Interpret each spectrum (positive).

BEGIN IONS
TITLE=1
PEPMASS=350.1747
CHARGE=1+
101.0711 8
110.0715 3 C5H8N3+
116.0708 3
129.1024 10
150.0586 9 C5H12NO2S+
173.1288 100 C8H17N2O2+
174.1321 5
201.1236 17
END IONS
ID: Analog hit: H-Ile-Met-OH | CCC(C)C(N)C(=O)NC(CCSC)C(=O)O | [M+H]+ | delta +87.0320 | +C3H5NO2. 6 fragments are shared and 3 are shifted. That gives C14H27N3O5S ([M+H]+). Treat the relationship as a lead only. Retention 1.6 min.

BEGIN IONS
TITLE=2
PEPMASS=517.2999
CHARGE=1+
110.0714 3
129.0659 3
129.1023 7
169.0611 14 C7H9N2O3+
185.1651 12 C10H21N2O+
186.0875 100 C7H12N3O3+
187.0909 6
213.1599 14 C11H21N2O2+
215.1395 9 C10H19N2O3+
233.1497 4
240.1346 5 C11H18N3O3+
285.1561 74 C12H21N4O4+
286.1591 6
END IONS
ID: C22H41N6O8+; most likely C22H40N6O8 as [M+H]+. No structure assigned. Confidence 0.91. Retention 1.3 min.

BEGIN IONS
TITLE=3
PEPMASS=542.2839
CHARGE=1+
110.0714 8 C5H8N3+
129.1024 24
157.0975 100 C7H13N2O2+
183.1495 7 C10H19N2O+
185.0924 61 C8H13N2O3+
199.1080 27 C9H15N2O3+
217.1189 10 C9H17N2O4+
227.1031 32 C10H15N2O4+
243.1344 11 C11H19N2O4+
282.1453 11 C13H20N3O4+
358.1978 37 C16H28N3O6+
411.1880 14 C18H27N4O7+
455.2509 34 C21H35N4O7+
542.2833 10 C24H40N5O9+ precursor
END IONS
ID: C24H40N5O9+; most likely C24H39N5O9 as [M+H]+. No structure assigned. Class: Polypeptides. Confidence 0.96. Retention 2.2 min.
Structure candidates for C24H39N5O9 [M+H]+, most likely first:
  CC(C)CC(NC(=O)C(CCC(=O)O)NC(=O)C1CCCN1C(=O)C1CCCN1C(=O)C(N)CO)C(=O)O (in silico), p=0.12
  CCC(C)C(NC(=O)C(CCC(=O)O)NC(=O)C1CCCN1C(=O)C1CCCN1C(=O)C(N)CO)C(=O)O (in silico), p=0.08
  something else, p=0.80

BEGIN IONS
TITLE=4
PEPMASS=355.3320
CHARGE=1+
308.2952 100 C20H38NO+
308.9006 6
309.2985 11
337.3217 85 C21H41N2O+
338.3056 10 C21H40NO2+
338.3254 11
355.3323 7 C21H43N2O2+ precursor
END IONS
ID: C21H43N2O2+; most likely C21H42N2O2 as [M+H]+. No structure assigned. Confidence 0.98. Retention 6.7 min.

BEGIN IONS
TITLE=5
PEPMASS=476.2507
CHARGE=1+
116.0707 9 C5H10NO2+
120.0809 23
173.1287 4
215.1394 10 C10H19N2O3+
217.0974 5 C12H13N2O2+
234.1241 4 C12H16N3O2+
245.0924 9 C13H13N2O3+
259.1810 3
262.1190 100 C13H16N3O3+
263.1227 8
316.1662 5 C17H22N3O3+
361.1874 6 C18H25N4O4+
433.2818 3
END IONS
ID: C23H34N5O6+; most likely C23H33N5O6 as [M+H]+. No structure assigned. Confidence 0.95. Retention 2.8 min.
Structure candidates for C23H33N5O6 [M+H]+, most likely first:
  CC(C)C(NC(=O)C(CC(N)=O)NC(=O)C(N)Cc1ccccc1)C(=O)N1CCCC1C(=O)O (in silico), p=0.21
  something else, p=0.79

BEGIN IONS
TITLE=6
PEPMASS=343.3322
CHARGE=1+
296.2952 100 C19H38NO+
297.2986 11
325.3218 72 C20H41N2O+
326.3056 11 C20H40NO2+
326.3252 9
343.3324 17 C20H43N2O2+ precursor
END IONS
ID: C20H43N2O2+; most likely C20H42N2O2 as [M+H]+. No structure assigned. Confidence 0.98. Retention 6.9 min.

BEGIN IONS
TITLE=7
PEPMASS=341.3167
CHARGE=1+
294.2795 100 C19H36NO+
295.2829 12
323.3061 84 C20H39N2O+
324.2899 11 C20H38NO2+
324.3092 11
341.3169 7 C20H41N2O2+ precursor
END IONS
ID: C20H41N2O2+; most likely C20H40N2O2 as [M+H]+. No structure assigned. Confidence 0.95. Retention 6.3 min.

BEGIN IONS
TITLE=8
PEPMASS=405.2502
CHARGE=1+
101.1075 12 C5H13N2+
110.0714 20 C5H8N3+
120.0810 31
129.1024 72
136.0760 16 C8H10NO+
197.1651 64 C11H21N2O+
264.1708 13 C14H22N3O2+
274.1555 29 C15H20N3O2+
292.1655 19 C15H22N3O3+
370.2133 33 C21H28N3O3+
377.2549 27 C20H33N4O3+
387.2396 100 C21H31N4O3+
388.2451 12
405.2501 42 C21H33N4O4+ precursor
END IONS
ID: Best ion formula, uncertain: C21H33N4O4+. Confidence 0.84. Retention 2.6 min.

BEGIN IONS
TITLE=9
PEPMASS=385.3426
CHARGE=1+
123.0418 5
123.0805 4
255.1210 6
320.2950 4
338.3059 100 C21H40NO2+
339.3093 15
367.3326 58 C22H43N2O2+
368.3162 10 C22H42NO3+
368.3364 10
385.3432 15 C22H45N2O3+ precursor
END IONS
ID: C22H45N2O3+; most likely C22H44N2O3 as [M+H]+. No structure assigned. Confidence 0.84. Retention 6.7 min.

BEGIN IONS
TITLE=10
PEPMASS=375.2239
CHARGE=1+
110.0714 4
129.1024 15
136.0757 4
147.1130 4
159.1131 4
173.1287 100 C8H17N2O2+
175.1080 62 C7H15N2O3+
189.1237 4
201.1236 50 C9H17N2O3+
202.1273 4
229.1551 4 C11H21N2O3+
267.1347 5 C13H19N2O4+
312.1920 7 C15H26N3O4+
358.1797 5
END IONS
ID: C16H31N4O6+; most likely C16H30N4O6 as [M+H]+. No structure assigned. Confidence 0.94. Retention 1.4 min.

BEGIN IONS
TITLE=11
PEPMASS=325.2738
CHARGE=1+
107.0858 3 C8H11+
109.1015 6 C8H13+
111.0805 4 C7H11O+
121.1014 9 C9H13+
123.0417 4
123.0807 8 C8H11O+
123.1169 6 C9H15+
135.1169 7 C10H15+
137.0963 3 C9H13O+
169.0862 6 C9H13O3+
193.0839 3
237.1120 3
261.8954 4
325.2743 100 C20H37O3+ precursor
END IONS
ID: Composition C20H37O3+; not identified further. Confidence 0.98. Retention 7.2 min.

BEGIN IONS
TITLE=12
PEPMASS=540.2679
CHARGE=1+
110.0715 46 C5H8N3+
120.0809 26
127.0867 28 C6H11N2O+
129.1024 100
132.1021 27 C6H14NO2+
136.0760 62 C8H10NO+
145.0609 26 C5H9N2O3+
155.0818 23 C7H11N2O2+
192.1023 28 C11H14NO2+
201.1238 21 C9H17N2O3+
237.1237 50 C12H17N2O3+
258.1452 22 C11H20N3O4+
265.1185 44 C13H17N2O4+
304.1293 23 C15H18N3O4+
END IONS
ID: C24H38N5O9+; most likely C24H37N5O9 as [M+H]+. No structure assigned. Confidence 0.98. Retention 2.0 min.

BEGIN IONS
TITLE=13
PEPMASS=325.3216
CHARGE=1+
296.2952 100 C19H38NO+
297.2986 9
325.3217 15 C20H41N2O+ precursor
END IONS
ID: Best ion formula, uncertain: C20H41N2O+. Confidence 0.84. Retention 6.8 min.

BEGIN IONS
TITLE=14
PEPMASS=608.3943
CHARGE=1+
109.1014 13 C8H13+
155.1068 7 C9H15O2+
173.1174 8 C9H17O3+
239.2373 4 C16H31O+
313.2740 4 C19H37O3+
352.1525 6 C14H27NO7P+
467.3738 100 C28H51O5+
468.3772 18
END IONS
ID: Composition C30H59NO9P+; not identified further. Class: Glycerophospholipids. Confidence 1.00. Retention 7.9 min.

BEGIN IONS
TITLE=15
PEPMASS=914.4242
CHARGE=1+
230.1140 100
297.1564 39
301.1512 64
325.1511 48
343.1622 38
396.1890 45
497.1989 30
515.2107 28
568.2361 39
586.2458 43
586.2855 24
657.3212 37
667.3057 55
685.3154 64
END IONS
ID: No confident match or formula. Retention 1.5 min.

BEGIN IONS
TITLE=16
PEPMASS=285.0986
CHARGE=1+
133.0860 3
172.9773 3
239.1491 2
245.1287 7
267.0881 64 C14H11N4O2+
268.0909 5
285.0986 100 C14H13N4O3+ precursor
END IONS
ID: C14H13N4O3+; most likely C14H12N4O3 as [M+H]+. No structure assigned. Confidence 0.83. Retention 3.4 min.

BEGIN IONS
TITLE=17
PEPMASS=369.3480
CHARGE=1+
123.0806 3
322.3109 100 C21H40NO+
323.3143 14
351.3375 77 C22H43N2O+
352.3211 9 C22H42NO2+
352.3409 12
369.3484 6 C22H45N2O2+ precursor
END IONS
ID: C22H45N2O2+; most likely C22H44N2O2 as [M+H]+. No structure assigned. Confidence 0.95. Retention 7.0 min.

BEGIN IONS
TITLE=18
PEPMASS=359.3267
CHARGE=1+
294.2794 4
312.2899 100 C19H38NO2+
313.2933 13
341.3165 52 C20H41N2O2+
342.3004 8 C20H40NO3+
342.3199 7
359.3271 11 C20H43N2O3+ precursor
END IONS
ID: C20H43N2O3+; most likely C20H42N2O3 as [M+H]+. No structure assigned. Confidence 0.92. Retention 6.5 min.

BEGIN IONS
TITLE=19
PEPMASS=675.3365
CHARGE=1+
129.1024 6
233.1288 14 C13H17N2O2+
245.1136 100 C10H17N2O5+
246.1175 5
261.1239 11 C14H17N2O3+
268.1661 4 C13H22N3O3+
505.2303 6 C24H33N4O8+
END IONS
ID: C32H47N6O10+; most likely C32H46N6O10 as [M+H]+. No structure assigned. Confidence 0.95. Retention 2.3 min.

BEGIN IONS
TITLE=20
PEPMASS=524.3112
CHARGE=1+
110.0714 11 C5H8N3+
129.1024 10
183.1494 5 C10H19N2O+
195.1133 3
211.1445 8 C11H19N2O2+
217.1187 19 C9H17N2O4+
229.1551 4 C11H21N2O3+
314.1715 100 C14H24N3O5+
315.1752 8
END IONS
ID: C25H42N5O7+; most likely C25H41N5O7 as [M+H]+. No structure assigned. Confidence 0.95. Retention 1.9 min.
Structure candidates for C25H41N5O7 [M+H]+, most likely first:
  CCC(C)C(NC(=O)C1CCCN1)C(=O)N1CCCC1C(=O)N1CCCC1C(=O)NC(C(=O)O)C(C)O (in silico), p=0.16
  CC(C)CC(NC(=O)C1CCCN1)C(=O)N1CCCC1C(=O)N1CCCC1C(=O)NC(C(=O)O)C(C)O (in silico), p=0.08
  something else, p=0.76

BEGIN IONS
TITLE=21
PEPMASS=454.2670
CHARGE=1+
110.0715 6 C5H8N3+
129.1024 17
156.0771 4
180.0771 10 C8H10N3O2+
211.1443 4
215.1394 100 C10H19N2O3+
216.1431 6
227.1394 7 C11H19N2O3+
229.1551 4 C11H21N2O3+
240.1347 14 C11H18N3O3+
337.1874 5 C16H25N4O4+
454.2669 24 C21H36N5O6+ precursor
END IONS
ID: C21H36N5O6+; most likely C21H35N5O6 as [M+H]+. No structure assigned. Class: Polypeptides. Confidence 0.94. Retention 0.7 min.
Structure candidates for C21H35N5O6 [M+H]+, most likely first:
  CC(C)C(NC(=O)C1CCCN1C(=O)C(CCCCN)NC(=O)C1CCC(=O)N1)C(=O)O (in silico), p=0.22
  something else, p=0.78

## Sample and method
Organism: Herbaspirillum sp. CF444
Instrument: Q Exactive
Preparation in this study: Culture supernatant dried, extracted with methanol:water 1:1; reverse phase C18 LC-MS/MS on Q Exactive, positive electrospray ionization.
Material: culture supernatant
Strain: Herbaspirillum sp. CF444
Medium: R2A
Method: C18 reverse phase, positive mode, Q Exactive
Extract: methanol-water (1:1)
Data set: Populus trees 153 microbial isolates
